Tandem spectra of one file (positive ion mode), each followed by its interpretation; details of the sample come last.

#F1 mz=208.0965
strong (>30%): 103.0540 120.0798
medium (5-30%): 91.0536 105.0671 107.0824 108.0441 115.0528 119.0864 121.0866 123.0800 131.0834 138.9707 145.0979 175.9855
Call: Assigned ions: 120.0798 C8H10N+, 103.0540 C8H7+. Ion C11H14NO3+, likely [M+H]+ of C11H13NO3; structure open. Elutes at 2.8 min.
Ranked candidates for C11H13NO3 [M+H]+: N-acetylphenylalanine, CC(=O)NC(Cc1ccccc1)C(=O)O: 17%; something else: 83%

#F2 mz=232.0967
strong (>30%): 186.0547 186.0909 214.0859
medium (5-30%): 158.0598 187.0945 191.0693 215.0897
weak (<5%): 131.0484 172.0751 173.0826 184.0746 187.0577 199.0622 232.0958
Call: Fragments: 214.0859 C13H12NO2+, 186.0909 C12H12NO+. Tentative composition C13H14NO3+. Elutes at 3.1 min.

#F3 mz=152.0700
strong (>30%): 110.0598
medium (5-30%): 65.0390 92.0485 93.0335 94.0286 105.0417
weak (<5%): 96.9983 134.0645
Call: Fragment formulas: 110.0598 C6H8NO+, 92.0485 C6H6N+, 65.0390 C5H5+. Acetaminophen, CC(=O)Nc1ccc(O)cc1; C8H9NO2, [M+H]+. No standard was run. Elutes at 1.5 min.
Ranked candidates for C8H9NO2 [M+H]+: Acetaminophen, CC(=O)Nc1ccc(O)cc1: 90%; something else: 10%

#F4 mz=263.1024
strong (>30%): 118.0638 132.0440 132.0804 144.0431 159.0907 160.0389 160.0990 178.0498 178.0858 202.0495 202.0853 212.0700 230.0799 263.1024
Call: Main product ions: 178.0858 C10H12NO2+, 178.0498 C9H8NO3+, 160.0389 C9H6NO2+. Tentative composition C13H15N2O4+. Elutes at 3.0 min.

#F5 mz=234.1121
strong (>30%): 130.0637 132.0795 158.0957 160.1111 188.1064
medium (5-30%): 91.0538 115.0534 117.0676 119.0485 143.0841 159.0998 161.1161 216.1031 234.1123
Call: Assigned ions: 188.1064 C12H14NO+, 160.1111 C11H14N+, 158.0957 C11H12N+, 130.0637 C9H8N+. Ion C13H16NO3+, likely [M+H]+ of C13H15NO3; structure open. Elutes at 2.7 min.

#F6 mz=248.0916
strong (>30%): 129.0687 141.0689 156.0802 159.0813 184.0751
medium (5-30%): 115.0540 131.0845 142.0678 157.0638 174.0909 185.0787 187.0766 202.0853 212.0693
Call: Fragments: 184.0751 C12H10NO+, 141.0689 C11H9+. Level 4: C13H14NO4+. Elutes at 3.1 min.

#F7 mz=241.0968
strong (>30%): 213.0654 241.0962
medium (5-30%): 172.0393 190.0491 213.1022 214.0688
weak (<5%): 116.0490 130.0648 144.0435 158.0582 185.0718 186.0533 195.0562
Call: Peaks explained: 213.1022 C13H13N2O+, 213.0654 C12H9N2O2+, 186.0533 C11H8NO2+, 172.0393 C10H6NO2+. Ion C14H13N2O2+, likely [M+H]+ of C14H12N2O2; structure open. Elutes at 2.6 min.

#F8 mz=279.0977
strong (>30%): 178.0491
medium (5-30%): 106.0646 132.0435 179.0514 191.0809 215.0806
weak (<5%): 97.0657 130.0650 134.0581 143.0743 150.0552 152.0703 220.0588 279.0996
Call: Fragment formulas: 215.0806 C12H11N2O2+, 178.0491 C9H8NO3+. Ion C13H15N2O5+, likely [M+H]+ of C13H14N2O5; structure open. Elutes at 2.8 min.

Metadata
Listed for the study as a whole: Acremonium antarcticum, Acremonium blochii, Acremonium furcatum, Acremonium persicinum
Acquired on: impact HD
Preparation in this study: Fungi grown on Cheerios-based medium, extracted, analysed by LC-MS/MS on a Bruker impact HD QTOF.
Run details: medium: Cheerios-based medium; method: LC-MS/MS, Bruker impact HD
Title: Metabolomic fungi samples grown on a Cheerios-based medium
Tags: Metabolomic, fungi, Microbes, Cheerios
Accession: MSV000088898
